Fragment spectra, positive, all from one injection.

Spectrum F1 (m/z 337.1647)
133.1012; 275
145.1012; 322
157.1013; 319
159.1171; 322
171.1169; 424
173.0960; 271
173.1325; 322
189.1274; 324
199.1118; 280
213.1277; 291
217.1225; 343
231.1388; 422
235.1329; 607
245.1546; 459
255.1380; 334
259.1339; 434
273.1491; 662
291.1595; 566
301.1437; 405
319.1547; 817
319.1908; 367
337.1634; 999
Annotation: Ion formula C18H25O6+; adduct and structure open. (p = 1.00). Retention time: 7.2 min.
Assigned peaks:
  133.1012 C10H13+
  145.1012 C11H13+
  157.1013 C12H13+
  159.1171 C12H15+
  171.1169 C13H15+
  173.0960 C12H13O+
  173.1325 C13H17+
  189.1274 C13H17O+
  199.1118 C14H15O+
  213.1277 C15H17O+
  217.1225 C14H17O2+
  231.1388 C15H19O2+
  235.1329 C14H19O3+
  245.1546 C16H21O2+ (loss of C2H4O4)
  255.1380 C17H19O2+ (loss of CH6O4)
  259.1339 C16H19O3+ (loss of C2H6O3)
  273.1491 C17H21O3+ (loss of CH2O2 + H2O)
  291.1595 C17H23O4+ (loss of CH2O2)
  301.1437 C18H21O4+ (loss of 2 H2O)
  319.1547 C18H23O5+ (loss of H2O)
  337.1634 C18H25O6+ (precursor)

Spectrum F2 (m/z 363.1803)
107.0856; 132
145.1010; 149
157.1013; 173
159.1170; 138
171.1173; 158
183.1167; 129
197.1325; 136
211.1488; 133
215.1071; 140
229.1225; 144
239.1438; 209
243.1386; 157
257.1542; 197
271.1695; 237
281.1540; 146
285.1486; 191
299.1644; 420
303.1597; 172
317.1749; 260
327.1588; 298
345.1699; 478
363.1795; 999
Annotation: Likely formula C20H26O6 ([M+H]+, ion C20H27O6+). (p = 0.92). Retention time: 7.2 min.
Assigned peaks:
  107.0856 C8H11+
  145.1010 C11H13+
  157.1013 C12H13+
  159.1170 C12H15+
  171.1173 C13H15+
  183.1167 C14H15+
  197.1325 C15H17+
  211.1488 C16H19+
  215.1071 C14H15O2+
  229.1225 C15H17O2+
  239.1438 C17H19O+
  243.1386 C16H19O2+
  257.1542 C17H21O2+
  271.1695 C18H23O2+ (loss of C2H4O4)
  281.1540 C19H21O2+ (loss of CH6O4)
  285.1486 C18H21O3+ (loss of C2H6O3)
  299.1644 C19H23O3+ (loss of CH2O2 + H2O)
  303.1597 C18H23O4+ (loss of C2H4O2)
  317.1749 C19H25O4+ (loss of CH2O2)
  327.1588 C20H23O4+ (loss of 2 H2O)
  345.1699 C20H25O5+ (loss of H2O)
  363.1795 C20H27O6+ (precursor)

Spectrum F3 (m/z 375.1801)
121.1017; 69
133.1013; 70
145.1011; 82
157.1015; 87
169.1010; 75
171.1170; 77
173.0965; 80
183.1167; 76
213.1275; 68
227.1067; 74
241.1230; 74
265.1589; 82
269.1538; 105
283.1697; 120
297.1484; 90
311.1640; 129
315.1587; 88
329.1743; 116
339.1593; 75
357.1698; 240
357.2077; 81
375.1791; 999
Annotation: Ion formula C21H27O6+; adduct and structure open. (p = 1.00). Retention time: 7.2 min.
Assigned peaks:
  121.1017 C9H13+
  133.1013 C10H13+
  145.1011 C11H13+
  157.1015 C12H13+
  169.1010 C13H13+
  171.1170 C13H15+
  173.0965 C12H13O+
  183.1167 C14H15+
  213.1275 C15H17O+
  227.1067 C15H15O2+
  241.1230 C16H17O2+
  265.1589 C19H21O+
  269.1538 C18H21O2+
  283.1697 C19H23O2+ (loss of C2H4O4)
  297.1484 C19H21O3+ (loss of C2H6O3)
  311.1640 C20H23O3+ (loss of CH2O2 + H2O)
  315.1587 C19H23O4+ (loss of C2H4O2)
  329.1743 C20H25O4+ (loss of CH2O2)
  339.1593 C21H23O4+ (loss of 2 H2O)
  357.1698 C21H25O5+ (loss of H2O)
  375.1791 C21H27O6+ (precursor)

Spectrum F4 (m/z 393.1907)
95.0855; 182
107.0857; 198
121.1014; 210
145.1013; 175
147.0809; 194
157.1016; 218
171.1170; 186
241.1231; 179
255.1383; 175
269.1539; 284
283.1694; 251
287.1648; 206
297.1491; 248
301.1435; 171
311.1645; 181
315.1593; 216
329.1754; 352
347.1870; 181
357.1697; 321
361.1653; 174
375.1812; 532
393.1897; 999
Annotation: Likely formula C21H28O7 ([M+H]+, ion C21H29O7+). (p = 0.87). Retention time: 7.3 min.
Assigned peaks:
  95.0855 C7H11+
  107.0857 C8H11+
  121.1014 C9H13+
  145.1013 C11H13+
  147.0809 C10H11O+
  157.1016 C12H13+
  171.1170 C13H15+
  241.1231 C16H17O2+
  255.1383 C17H19O2+
  269.1539 C18H21O2+
  283.1694 C19H23O2+
  287.1648 C18H23O3+
  297.1491 C19H21O3+ (loss of C2H8O4)
  301.1435 C18H21O4+ (loss of C3H8O3)
  311.1645 C20H23O3+ (loss of CH6O4)
  315.1593 C19H23O4+ (loss of C2H6O3)
  329.1754 C20H25O4+ (loss of CH2O2 + H2O)
  357.1697 C21H25O5+ (loss of 2 H2O)
  361.1653 C20H25O6+ (loss of CH4O)
  375.1812 C21H27O6+ (loss of H2O)
  393.1897 C21H29O7+ (precursor)

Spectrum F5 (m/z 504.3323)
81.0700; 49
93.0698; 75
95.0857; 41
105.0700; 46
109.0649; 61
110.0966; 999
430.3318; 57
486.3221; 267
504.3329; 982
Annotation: Ion formula C29H46NO6+; adduct and structure open. (p = 1.00). Retention time: 7.3 min.
Assigned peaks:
  81.0700 C6H9+
  93.0698 C7H9+
  95.0857 C7H11+
  105.0700 C8H9+
  109.0649 C7H9O+
  110.0966 C7H12N+
  430.3318 C27H44NO3+ (loss of C2H2O3)
  486.3221 C29H44NO5+ (loss of H2O)
  504.3329 C29H46NO6+ (precursor)

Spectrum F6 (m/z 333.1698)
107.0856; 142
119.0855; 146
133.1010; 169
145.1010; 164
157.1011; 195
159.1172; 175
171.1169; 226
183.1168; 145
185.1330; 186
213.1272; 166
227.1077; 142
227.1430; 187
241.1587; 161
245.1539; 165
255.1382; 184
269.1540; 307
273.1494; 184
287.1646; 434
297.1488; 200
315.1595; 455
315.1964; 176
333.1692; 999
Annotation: Ion formula C19H25O5+; adduct and structure open. (p = 1.00). Retention time: 7.3 min.
Assigned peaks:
  107.0856 C8H11+
  119.0855 C9H11+
  133.1010 C10H13+
  145.1010 C11H13+
  157.1011 C12H13+
  159.1172 C12H15+
  171.1169 C13H15+
  183.1168 C14H15+
  185.1330 C14H17+
  213.1272 C15H17O+
  227.1077 C15H15O2+
  227.1430 C16H19O+
  241.1587 C17H21O+ (loss of C2H4O4)
  245.1539 C16H21O2+ (loss of C3H4O3)
  255.1382 C17H19O2+ (loss of C2H6O3)
  269.1540 C18H21O2+ (loss of CH2O2 + H2O)
  273.1494 C17H21O3+ (loss of C2H4O2)
  287.1646 C18H23O3+ (loss of CH2O2)
  297.1488 C19H21O3+ (loss of 2 H2O)
  315.1595 C19H23O4+ (loss of H2O)
  333.1692 C19H25O5+ (precursor)

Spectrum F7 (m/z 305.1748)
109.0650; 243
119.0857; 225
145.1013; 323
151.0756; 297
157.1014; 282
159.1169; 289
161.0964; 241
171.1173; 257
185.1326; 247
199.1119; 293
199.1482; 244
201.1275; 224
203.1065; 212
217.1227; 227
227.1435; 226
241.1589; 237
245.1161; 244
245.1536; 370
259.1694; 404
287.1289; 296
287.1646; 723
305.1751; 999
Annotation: Ion formula C18H25O4+; adduct and structure open. (p = 1.00). Retention time: 7.3 min.
Assigned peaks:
  109.0650 C7H9O+
  119.0857 C9H11+
  145.1013 C11H13+
  151.0756 C9H11O2+
  157.1014 C12H13+
  159.1169 C12H15+
  161.0964 C11H13O+
  171.1173 C13H15+
  185.1326 C14H17+
  199.1119 C14H15O+
  199.1482 C15H19+
  201.1275 C14H17O+
  203.1065 C13H15O2+
  217.1227 C14H17O2+ (loss of C4H8O2)
  227.1435 C16H19O+ (loss of C2H6O3)
  241.1589 C17H21O+ (loss of CH2O2 + H2O)
  245.1536 C16H21O2+ (loss of C2H4O2)
  259.1694 C17H23O2+ (loss of CH2O2)
  287.1646 C18H23O3+ (loss of H2O)
  305.1751 C18H25O4+ (precursor)

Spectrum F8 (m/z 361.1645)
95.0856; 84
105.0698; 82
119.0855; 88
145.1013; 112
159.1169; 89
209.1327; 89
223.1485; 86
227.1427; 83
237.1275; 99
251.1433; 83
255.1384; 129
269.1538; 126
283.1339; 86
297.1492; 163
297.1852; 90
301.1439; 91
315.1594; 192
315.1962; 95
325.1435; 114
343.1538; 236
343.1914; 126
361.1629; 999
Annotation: Ion formula C20H25O6+; adduct and structure open. (p = 1.00). Retention time: 7.3 min.
Assigned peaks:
  95.0856 C7H11+
  105.0698 C8H9+
  119.0855 C9H11+
  145.1013 C11H13+
  159.1169 C12H15+
  209.1327 C16H17+
  223.1485 C17H19+
  227.1427 C16H19O+
  237.1275 C17H17O+
  251.1433 C18H19O+
  255.1384 C17H19O2+
  269.1538 C18H21O2+ (loss of C2H4O4)
  283.1339 C18H19O3+ (loss of C2H6O3)
  297.1492 C19H21O3+ (loss of CH2O2 + H2O)
  301.1439 C18H21O4+ (loss of C2H4O2)
  315.1594 C19H23O4+ (loss of CH2O2)
  325.1435 C20H21O4+ (loss of 2 H2O)
  343.1538 C20H23O5+ (loss of H2O)
  361.1629 C20H25O6+ (precursor)

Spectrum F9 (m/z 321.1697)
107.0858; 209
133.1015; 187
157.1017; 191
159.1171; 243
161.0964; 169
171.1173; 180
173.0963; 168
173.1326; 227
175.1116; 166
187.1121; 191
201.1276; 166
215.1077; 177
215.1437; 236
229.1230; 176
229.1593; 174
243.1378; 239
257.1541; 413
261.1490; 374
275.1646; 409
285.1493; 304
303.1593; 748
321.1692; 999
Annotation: Ion formula C18H25O5+; adduct and structure open. (p = 1.00). Retention time: 7.3 min.
Assigned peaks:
  107.0858 C8H11+
  133.1015 C10H13+
  157.1017 C12H13+
  159.1171 C12H15+
  161.0964 C11H13O+
  171.1173 C13H15+
  173.0963 C12H13O+
  173.1326 C13H17+
  175.1116 C12H15O+
  187.1121 C13H15O+
  201.1276 C14H17O+
  215.1077 C14H15O2+
  215.1437 C15H19O+
  229.1230 C15H17O2+ (loss of C3H8O3)
  229.1593 C16H21O+ (loss of C2H4O4)
  243.1378 C16H19O2+ (loss of C2H6O3)
  257.1541 C17H21O2+ (loss of CH2O2 + H2O)
  261.1490 C16H21O3+ (loss of C2H4O2)
  275.1646 C17H23O3+ (loss of CH2O2)
  285.1493 C18H21O3+ (loss of 2 H2O)
  303.1593 C18H23O4+ (loss of H2O)
  321.1692 C18H25O5+ (precursor)

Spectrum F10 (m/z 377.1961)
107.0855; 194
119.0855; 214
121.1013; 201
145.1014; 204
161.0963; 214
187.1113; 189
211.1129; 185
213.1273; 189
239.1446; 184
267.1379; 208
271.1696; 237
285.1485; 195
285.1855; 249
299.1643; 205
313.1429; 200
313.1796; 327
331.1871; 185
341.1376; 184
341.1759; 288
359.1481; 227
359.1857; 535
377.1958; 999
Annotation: Likely formula C21H28O6 ([M+H]+, ion C21H29O6+). (p = 0.95). Retention time: 7.3 min.
Assigned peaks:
  107.0855 C8H11+
  119.0855 C9H11+
  121.1013 C9H13+
  145.1014 C11H13+
  161.0963 C11H13O+
  187.1113 C13H15O+
  211.1129 C15H15O+
  213.1273 C15H17O+
  267.1379 C18H19O2+
  271.1696 C18H23O2+
  285.1485 C18H21O3+ (loss of C3H8O3)
  285.1855 C19H25O2+ (loss of C2H4O4)
  299.1643 C19H23O3+ (loss of C2H6O3)
  313.1429 C19H21O4+ (loss of C2H8O2)
  313.1796 C20H25O3+ (loss of CH2O2 + H2O)
  341.1759 C21H25O4+ (loss of 2 H2O)
  359.1857 C21H27O5+ (loss of H2O)
  377.1958 C21H29O6+ (precursor)

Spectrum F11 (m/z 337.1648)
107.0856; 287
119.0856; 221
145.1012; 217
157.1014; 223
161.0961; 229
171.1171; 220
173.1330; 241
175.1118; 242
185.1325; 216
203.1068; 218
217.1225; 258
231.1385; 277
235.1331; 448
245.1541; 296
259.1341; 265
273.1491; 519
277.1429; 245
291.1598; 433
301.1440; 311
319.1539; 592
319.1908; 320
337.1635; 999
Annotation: Ion formula C18H25O6+; adduct and structure open. (p = 1.00). Retention time: 7.3 min.
Assigned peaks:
  107.0856 C8H11+
  119.0856 C9H11+
  145.1012 C11H13+
  157.1014 C12H13+
  161.0961 C11H13O+
  171.1171 C13H15+
  173.1330 C13H17+
  175.1118 C12H15O+
  185.1325 C14H17+
  203.1068 C13H15O2+
  217.1225 C14H17O2+
  231.1385 C15H19O2+
  235.1331 C14H19O3+
  245.1541 C16H21O2+ (loss of C2H4O4)
  273.1491 C17H21O3+ (loss of CH2O2 + H2O)
  277.1429 C16H21O4+ (loss of C2H4O2)
  291.1598 C17H23O4+ (loss of CH2O2)
  301.1440 C18H21O4+ (loss of 2 H2O)
  319.1539 C18H23O5+ (loss of H2O)
  337.1635 C18H25O6+ (precursor)

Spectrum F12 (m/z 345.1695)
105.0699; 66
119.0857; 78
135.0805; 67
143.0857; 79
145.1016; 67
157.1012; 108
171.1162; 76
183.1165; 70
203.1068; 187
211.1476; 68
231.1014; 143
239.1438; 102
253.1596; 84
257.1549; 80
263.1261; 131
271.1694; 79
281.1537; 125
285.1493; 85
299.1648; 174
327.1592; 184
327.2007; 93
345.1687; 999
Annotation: Ion formula C20H25O5+; adduct and structure open. (p = 1.00). Retention time: 7.3 min.
Assigned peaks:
  105.0699 C8H9+
  119.0857 C9H11+
  135.0805 C9H11O+
  143.0857 C11H11+
  145.1016 C11H13+
  157.1012 C12H13+
  171.1162 C13H15+
  183.1165 C14H15+
  203.1068 C13H15O2+
  211.1476 C16H19+
  231.1014 C14H15O3+
  239.1438 C17H19O+
  253.1596 C18H21O+ (loss of C2H4O4)
  271.1694 C18H23O2+ (loss of C2H2O3)
  281.1537 C19H21O2+ (loss of CH2O2 + H2O)
  285.1493 C18H21O3+ (loss of C2H4O2)
  299.1648 C19H23O3+ (loss of CH2O2)
  327.1592 C20H23O4+ (loss of H2O)
  345.1687 C20H25O5+ (precursor)

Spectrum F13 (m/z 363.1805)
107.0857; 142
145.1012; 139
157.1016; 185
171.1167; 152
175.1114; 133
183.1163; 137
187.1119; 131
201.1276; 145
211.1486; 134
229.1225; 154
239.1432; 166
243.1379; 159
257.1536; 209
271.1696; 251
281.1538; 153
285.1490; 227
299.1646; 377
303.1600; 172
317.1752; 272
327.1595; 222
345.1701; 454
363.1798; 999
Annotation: Likely formula C20H26O6 ([M+H]+, ion C20H27O6+). (p = 0.94). Retention time: 7.3 min.
Assigned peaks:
  107.0857 C8H11+
  145.1012 C11H13+
  157.1016 C12H13+
  171.1167 C13H15+
  175.1114 C12H15O+
  183.1163 C14H15+
  187.1119 C13H15O+
  201.1276 C14H17O+
  211.1486 C16H19+
  229.1225 C15H17O2+
  239.1432 C17H19O+
  243.1379 C16H19O2+
  257.1536 C17H21O2+
  271.1696 C18H23O2+ (loss of C2H4O4)
  281.1538 C19H21O2+ (loss of CH6O4)
  285.1490 C18H21O3+ (loss of C2H6O3)
  299.1646 C19H23O3+ (loss of CH2O2 + H2O)
  303.1600 C18H23O4+ (loss of C2H4O2)
  317.1752 C19H25O4+ (loss of CH2O2)
  327.1595 C20H23O4+ (loss of 2 H2O)
  345.1701 C20H25O5+ (loss of H2O)
  363.1798 C20H27O6+ (precursor)

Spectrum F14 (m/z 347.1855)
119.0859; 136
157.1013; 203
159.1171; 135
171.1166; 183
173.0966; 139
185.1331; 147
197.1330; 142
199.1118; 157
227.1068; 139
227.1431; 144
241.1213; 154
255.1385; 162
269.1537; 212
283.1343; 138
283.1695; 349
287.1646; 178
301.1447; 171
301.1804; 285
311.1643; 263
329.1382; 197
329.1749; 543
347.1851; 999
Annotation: Ion formula C20H27O5+; adduct and structure open. (p = 1.00). Retention time: 7.3 min.
Assigned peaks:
  119.0859 C9H11+
  157.1013 C12H13+
  159.1171 C12H15+
  171.1166 C13H15+
  173.0966 C12H13O+
  185.1331 C14H17+
  197.1330 C15H17+
  199.1118 C14H15O+
  227.1068 C15H15O2+
  227.1431 C16H19O+
  255.1385 C17H19O2+ (loss of C3H8O3)
  269.1537 C18H21O2+ (loss of C2H6O3)
  283.1695 C19H23O2+ (loss of CH2O2 + H2O)
  287.1646 C18H23O3+ (loss of C2H4O2)
  301.1804 C19H25O3+ (loss of CH2O2)
  311.1643 C20H23O3+ (loss of 2 H2O)
  329.1749 C20H25O4+ (loss of H2O)
  347.1851 C20H27O5+ (precursor)

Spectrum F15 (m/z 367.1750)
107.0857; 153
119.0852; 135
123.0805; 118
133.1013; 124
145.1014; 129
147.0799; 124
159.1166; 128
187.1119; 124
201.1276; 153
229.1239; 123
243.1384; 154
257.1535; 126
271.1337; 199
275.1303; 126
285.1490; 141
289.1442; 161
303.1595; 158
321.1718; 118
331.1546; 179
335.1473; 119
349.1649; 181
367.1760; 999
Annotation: Ion formula C19H27O7+; adduct and structure open. (p = 1.00). Retention time: 7.3 min.
Assigned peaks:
  107.0857 C8H11+
  119.0852 C9H11+
  123.0805 C8H11O+
  133.1013 C10H13+
  145.1014 C11H13+
  147.0799 C10H11O+
  159.1166 C12H15+
  187.1119 C13H15O+
  201.1276 C14H17O+
  243.1384 C16H19O2+
  257.1535 C17H21O2+
  271.1337 C17H19O3+ (loss of C2H8O4)
  285.1490 C18H21O3+ (loss of CH6O4)
  289.1442 C17H21O4+ (loss of C2H6O3)
  303.1595 C18H23O4+ (loss of CH2O2 + H2O)
  331.1546 C19H23O5+ (loss of 2 H2O)
  349.1649 C19H25O6+ (loss of H2O)
  367.1760 C19H27O7+ (precursor)

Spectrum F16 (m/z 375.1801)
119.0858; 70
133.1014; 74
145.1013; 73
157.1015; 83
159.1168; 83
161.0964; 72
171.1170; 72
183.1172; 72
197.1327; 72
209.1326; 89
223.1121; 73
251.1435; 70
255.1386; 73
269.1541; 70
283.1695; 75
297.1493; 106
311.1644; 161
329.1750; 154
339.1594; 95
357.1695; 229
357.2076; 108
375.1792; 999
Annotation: Ion formula C21H27O6+; adduct and structure open. (p = 0.99). Retention time: 7.3 min.
Assigned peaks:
  119.0858 C9H11+
  133.1014 C10H13+
  145.1013 C11H13+
  157.1015 C12H13+
  159.1168 C12H15+
  161.0964 C11H13O+
  171.1170 C13H15+
  183.1172 C14H15+
  197.1327 C15H17+
  209.1326 C16H17+
  223.1121 C16H15O+
  251.1435 C18H19O+
  255.1386 C17H19O2+
  269.1541 C18H21O2+
  283.1695 C19H23O2+ (loss of C2H4O4)
  297.1493 C19H21O3+ (loss of C2H6O3)
  311.1644 C20H23O3+ (loss of CH2O2 + H2O)
  329.1750 C20H25O4+ (loss of CH2O2)
  339.1594 C21H23O4+ (loss of 2 H2O)
  357.1695 C21H25O5+ (loss of H2O)
  375.1792 C21H27O6+ (precursor)

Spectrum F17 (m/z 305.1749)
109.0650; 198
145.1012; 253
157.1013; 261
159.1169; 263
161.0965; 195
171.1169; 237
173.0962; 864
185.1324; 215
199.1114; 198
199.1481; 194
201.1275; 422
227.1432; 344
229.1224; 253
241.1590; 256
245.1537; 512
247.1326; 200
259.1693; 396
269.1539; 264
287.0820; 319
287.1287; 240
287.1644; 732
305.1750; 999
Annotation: Ion formula C18H25O4+; adduct and structure open. (p = 1.00). Retention time: 7.4 min.
Assigned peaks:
  109.0650 C7H9O+
  145.1012 C11H13+
  157.1013 C12H13+
  159.1169 C12H15+
  161.0965 C11H13O+
  171.1169 C13H15+
  173.0962 C12H13O+
  185.1324 C14H17+
  199.1114 C14H15O+
  199.1481 C15H19+
  201.1275 C14H17O+
  227.1432 C16H19O+ (loss of C2H6O3)
  229.1224 C15H17O2+ (loss of C3H8O2)
  241.1590 C17H21O+ (loss of CH2O2 + H2O)
  245.1537 C16H21O2+ (loss of C2H4O2)
  247.1326 C15H19O3+ (loss of C3H6O)
  259.1693 C17H23O2+ (loss of CH2O2)
  269.1539 C18H21O2+ (loss of 2 H2O)
  287.1644 C18H23O3+ (loss of H2O)
  305.1750 C18H25O4+ (precursor)

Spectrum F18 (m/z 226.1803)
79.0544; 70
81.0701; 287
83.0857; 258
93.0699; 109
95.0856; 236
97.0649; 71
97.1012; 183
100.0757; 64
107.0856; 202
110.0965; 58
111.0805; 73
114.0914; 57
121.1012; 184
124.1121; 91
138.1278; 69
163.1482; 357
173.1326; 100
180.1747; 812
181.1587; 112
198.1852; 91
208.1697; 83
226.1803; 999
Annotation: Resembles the [M+H-H2O]+ spectrum of Brassylic acid (O=C(O)CCCCCCCCCCCC(=O)O, m/z 227.1642); the precursor differs by +HN -O. 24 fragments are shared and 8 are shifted. Ion formula C13H24NO2+. Reads as O replaced by NH (such as acid to amide). The formula is firmer than the structure. Retention time: 7.4 min.
Assigned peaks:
  79.0544 C6H7+
  81.0701 C6H9+
  83.0857 C6H11+
  93.0699 C7H9+
  95.0856 C7H11+
  97.0649 C6H9O+
  97.1012 C7H13+
  100.0757 C5H10NO+
  107.0856 C8H11+
  110.0965 C7H12N+
  111.0805 C7H11O+
  114.0914 C6H12NO+
  121.1012 C9H13+
  124.1121 C8H14N+
  138.1278 C9H16N+ (loss of C4H8O2)
  163.1482 C12H19+ (loss of CH5NO2)
  173.1326 C13H17+ (loss of 2 H2O + NH3)
  180.1747 C12H22N+ (loss of CH2O2)
  181.1587 C12H21O+ (loss of CH3NO)
  208.1697 C13H22NO+ (loss of H2O)
  226.1803 C13H24NO2+ (precursor)

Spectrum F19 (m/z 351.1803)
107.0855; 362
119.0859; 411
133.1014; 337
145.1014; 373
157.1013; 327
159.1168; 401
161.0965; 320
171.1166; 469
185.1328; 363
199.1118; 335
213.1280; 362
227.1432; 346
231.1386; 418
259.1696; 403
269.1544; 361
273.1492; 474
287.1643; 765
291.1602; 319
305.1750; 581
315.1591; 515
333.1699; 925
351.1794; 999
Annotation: Likely formula C19H26O6 ([M+H]+, ion C19H27O6+). (p = 0.92). Retention time: 7.4 min.
Assigned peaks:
  107.0855 C8H11+
  119.0859 C9H11+
  133.1014 C10H13+
  145.1014 C11H13+
  157.1013 C12H13+
  159.1168 C12H15+
  161.0965 C11H13O+
  171.1166 C13H15+
  185.1328 C14H17+
  199.1118 C14H15O+
  213.1280 C15H17O+
  227.1432 C16H19O+
  231.1386 C15H19O2+
  259.1696 C17H23O2+ (loss of C2H4O4)
  269.1544 C18H21O2+ (loss of CH6O4)
  273.1492 C17H21O3+ (loss of C2H6O3)
  287.1643 C18H23O3+ (loss of CH2O2 + H2O)
  291.1602 C17H23O4+ (loss of C2H4O2)
  305.1750 C18H25O4+ (loss of CH2O2)
  315.1591 C19H23O4+ (loss of 2 H2O)
  333.1699 C19H25O5+ (loss of H2O)
  351.1794 C19H27O6+ (precursor)

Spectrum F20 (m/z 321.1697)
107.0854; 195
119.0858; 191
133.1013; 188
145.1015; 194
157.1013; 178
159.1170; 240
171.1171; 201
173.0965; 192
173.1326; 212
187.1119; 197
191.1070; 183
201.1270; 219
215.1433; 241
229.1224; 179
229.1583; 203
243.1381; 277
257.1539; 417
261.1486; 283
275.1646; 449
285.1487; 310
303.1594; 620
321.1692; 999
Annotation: Likely formula C18H24O5 ([M+H]+, ion C18H25O5+). (p = 0.90). Retention time: 7.4 min.
Assigned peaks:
  107.0854 C8H11+
  119.0858 C9H11+
  133.1013 C10H13+
  145.1015 C11H13+
  157.1013 C12H13+
  159.1170 C12H15+
  171.1171 C13H15+
  173.0965 C12H13O+
  173.1326 C13H17+
  187.1119 C13H15O+
  191.1070 C12H15O2+
  201.1270 C14H17O+
  215.1433 C15H19O+
  229.1224 C15H17O2+ (loss of C3H8O3)
  229.1583 C16H21O+ (loss of C2H4O4)
  243.1381 C16H19O2+ (loss of C2H6O3)
  257.1539 C17H21O2+ (loss of CH2O2 + H2O)
  261.1486 C16H21O3+ (loss of C2H4O2)
  275.1646 C17H23O3+ (loss of CH2O2)
  285.1487 C18H21O3+ (loss of 2 H2O)
  303.1594 C18H23O4+ (loss of H2O)
  321.1692 C18H25O5+ (precursor)

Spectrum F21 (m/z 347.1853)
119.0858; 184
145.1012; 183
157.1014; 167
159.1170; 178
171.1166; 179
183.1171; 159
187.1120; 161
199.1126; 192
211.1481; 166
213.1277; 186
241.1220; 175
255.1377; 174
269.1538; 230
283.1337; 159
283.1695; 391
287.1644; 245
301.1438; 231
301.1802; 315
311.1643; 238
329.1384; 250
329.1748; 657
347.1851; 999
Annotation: Ion formula C20H27O5+; adduct and structure open. (p = 1.00). Retention time: 7.4 min.
Assigned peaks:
  119.0858 C9H11+
  145.1012 C11H13+
  157.1014 C12H13+
  159.1170 C12H15+
  171.1166 C13H15+
  183.1171 C14H15+
  187.1120 C13H15O+
  199.1126 C14H15O+
  211.1481 C16H19+
  213.1277 C15H17O+
  241.1220 C16H17O2+
  255.1377 C17H19O2+ (loss of C3H8O3)
  269.1538 C18H21O2+ (loss of C2H6O3)
  283.1337 C18H19O3+ (loss of C2H8O2)
  283.1695 C19H23O2+ (loss of CH2O2 + H2O)
  287.1644 C18H23O3+ (loss of C2H4O2)
  301.1438 C18H21O4+ (loss of C2H6O)
  301.1802 C19H25O3+ (loss of CH2O2)
  311.1643 C20H23O3+ (loss of 2 H2O)
  329.1748 C20H25O4+ (loss of H2O)
  347.1851 C20H27O5+ (precursor)

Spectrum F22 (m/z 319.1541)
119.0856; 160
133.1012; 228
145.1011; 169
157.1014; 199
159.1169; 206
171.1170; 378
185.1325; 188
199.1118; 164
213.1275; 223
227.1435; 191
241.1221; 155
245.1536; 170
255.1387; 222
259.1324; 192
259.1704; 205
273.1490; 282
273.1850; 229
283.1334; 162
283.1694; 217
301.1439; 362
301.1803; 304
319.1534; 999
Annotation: Ion formula C18H23O5+; adduct and structure open. (p = 1.00). Retention time: 7.4 min.
Assigned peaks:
  119.0856 C9H11+
  133.1012 C10H13+
  145.1011 C11H13+
  157.1014 C12H13+
  159.1169 C12H15+
  171.1170 C13H15+
  185.1325 C14H17+
  199.1118 C14H15O+
  213.1275 C15H17O+
  227.1435 C16H19O+ (loss of C2H4O4)
  241.1221 C16H17O2+ (loss of C2H6O3)
  245.1536 C16H21O2+ (loss of C2H2O3)
  255.1387 C17H19O2+ (loss of CH2O2 + H2O)
  259.1324 C16H19O3+ (loss of C2H4O2)
  273.1490 C17H21O3+ (loss of CH2O2)
  283.1334 C18H19O3+ (loss of 2 H2O)
  301.1439 C18H21O4+ (loss of H2O)
  319.1534 C18H23O5+ (precursor)

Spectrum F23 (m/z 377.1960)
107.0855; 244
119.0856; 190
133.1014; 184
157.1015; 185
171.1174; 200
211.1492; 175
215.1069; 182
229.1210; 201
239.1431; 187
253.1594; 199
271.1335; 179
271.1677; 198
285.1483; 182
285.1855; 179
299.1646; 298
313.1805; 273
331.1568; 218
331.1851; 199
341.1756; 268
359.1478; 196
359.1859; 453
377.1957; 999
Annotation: Likely formula C21H28O6 ([M+H]+, ion C21H29O6+). (p = 0.95). Retention time: 7.5 min.
Assigned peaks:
  107.0855 C8H11+
  119.0856 C9H11+
  133.1014 C10H13+
  157.1015 C12H13+
  171.1174 C13H15+
  211.1492 C16H19+
  215.1069 C14H15O2+
  239.1431 C17H19O+
  253.1594 C18H21O+
  271.1335 C17H19O3+
  285.1483 C18H21O3+ (loss of C3H8O3)
  285.1855 C19H25O2+ (loss of C2H4O4)
  299.1646 C19H23O3+ (loss of C2H6O3)
  313.1805 C20H25O3+ (loss of CH2O2 + H2O)
  341.1756 C21H25O4+ (loss of 2 H2O)
  359.1859 C21H27O5+ (loss of H2O)
  377.1957 C21H29O6+ (precursor)

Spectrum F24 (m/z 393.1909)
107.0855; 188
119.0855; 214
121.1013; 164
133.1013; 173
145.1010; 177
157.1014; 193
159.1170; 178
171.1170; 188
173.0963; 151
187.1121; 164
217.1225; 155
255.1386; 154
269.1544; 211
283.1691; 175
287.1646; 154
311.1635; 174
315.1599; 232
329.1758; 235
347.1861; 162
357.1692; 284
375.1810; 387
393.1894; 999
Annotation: Likely formula C21H28O7 ([M+H]+, ion C21H29O7+). (p = 0.85). Retention time: 7.5 min.
Assigned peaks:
  107.0855 C8H11+
  119.0855 C9H11+
  121.1013 C9H13+
  133.1013 C10H13+
  145.1010 C11H13+
  157.1014 C12H13+
  159.1170 C12H15+
  171.1170 C13H15+
  173.0963 C12H13O+
  187.1121 C13H15O+
  217.1225 C14H17O2+
  255.1386 C17H19O2+
  269.1544 C18H21O2+
  283.1691 C19H23O2+
  287.1646 C18H23O3+
  311.1635 C20H23O3+ (loss of CH6O4)
  315.1599 C19H23O4+ (loss of C2H6O3)
  329.1758 C20H25O4+ (loss of CH2O2 + H2O)
  347.1861 C20H27O5+ (loss of CH2O2)
  357.1692 C21H25O5+ (loss of 2 H2O)
  375.1810 C21H27O6+ (loss of H2O)
  393.1894 C21H29O7+ (precursor)

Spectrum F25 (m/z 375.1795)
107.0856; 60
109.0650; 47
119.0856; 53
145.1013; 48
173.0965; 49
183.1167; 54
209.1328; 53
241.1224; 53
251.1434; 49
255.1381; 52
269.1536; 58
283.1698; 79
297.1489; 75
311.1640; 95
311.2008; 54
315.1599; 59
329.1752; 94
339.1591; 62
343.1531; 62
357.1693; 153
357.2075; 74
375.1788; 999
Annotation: Ion formula C21H27O6+; adduct and structure open. (p = 1.00). Retention time: 7.5 min.
Assigned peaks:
  107.0856 C8H11+
  109.0650 C7H9O+
  119.0856 C9H11+
  145.1013 C11H13+
  173.0965 C12H13O+
  183.1167 C14H15+
  209.1328 C16H17+
  241.1224 C16H17O2+
  251.1434 C18H19O+
  255.1381 C17H19O2+
  269.1536 C18H21O2+
  283.1698 C19H23O2+ (loss of C2H4O4)
  297.1489 C19H21O3+ (loss of C2H6O3)
  311.1640 C20H23O3+ (loss of CH2O2 + H2O)
  315.1599 C19H23O4+ (loss of C2H4O2)
  329.1752 C20H25O4+ (loss of CH2O2)
  339.1591 C21H23O4+ (loss of 2 H2O)
  357.1693 C21H25O5+ (loss of H2O)
  375.1788 C21H27O6+ (precursor)

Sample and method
Source given for the study: environmental samples
Instrument: Q Exactive
Study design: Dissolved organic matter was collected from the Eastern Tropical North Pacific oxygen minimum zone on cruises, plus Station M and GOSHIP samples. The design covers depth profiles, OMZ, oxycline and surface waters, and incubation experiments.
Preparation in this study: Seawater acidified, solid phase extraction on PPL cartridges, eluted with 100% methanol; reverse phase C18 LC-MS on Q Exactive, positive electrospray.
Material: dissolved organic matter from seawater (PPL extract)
Extract: solid phase extraction (PPL), methanol
Method: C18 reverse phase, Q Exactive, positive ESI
Study: Lab ETNP 2017 and 2018
